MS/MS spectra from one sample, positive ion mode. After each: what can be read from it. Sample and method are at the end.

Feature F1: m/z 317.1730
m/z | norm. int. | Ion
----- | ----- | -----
317.172 | 38 | C17H26NaO4+ precursor
315.224 | 89 | 
315.105 | 15 | 
313.095 | 7 | 
300.169 | 10 | 
299.201 | 8 | 
299.162 | 100 | C17H24NaO3+ (loss of H2O)
274.050 | 8 | 
202.986 | 8 | 
161.093 | 13 | C9H14NaO+ (loss of C8H12O3)
Assignment: Composition C17H26NaO4+; not identified further. Another ion of the same compound would help confirm this. Estimated probability 0.94. Eluted at 208 s.

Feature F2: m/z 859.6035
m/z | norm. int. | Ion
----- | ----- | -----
443.301 | 5 | 
442.300 | 30 | 
441.297 | 100 | 
439.277 | 4 | 
417.297 | 4 | 
362.939 | 4 | 
315.154 | 7 | C17H24NaO4+
270.974 | 4 | 
226.950 | 13 | 
158.964 | 4 | 
Assignment: Composition C52H84NaO8+; not identified further. Estimated probability 0.98. Eluted at 632 s.

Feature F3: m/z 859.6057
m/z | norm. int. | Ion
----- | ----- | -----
807.871 | 3 | 
681.824 | 3 | 
443.306 | 4 | 
442.377 | 4 | 
442.298 | 28 | 
441.296 | 100 | 
437.885 | 3 | 
430.912 | 3 | 
315.153 | 6 | C17H24NaO4+
226.949 | 6 | 
Assignment: Composition C52H84NaO8+; not identified further. Estimated probability 0.99. Eluted at 633 s.

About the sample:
Organism: Cyanobacteria
Mass spectrometer: maXis
Preparation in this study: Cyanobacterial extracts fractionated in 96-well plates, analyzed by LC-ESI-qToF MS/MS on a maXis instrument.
This injection: method: LC-ESI-qToF MS/MS, maXis
Dataset: Cyanobacteria
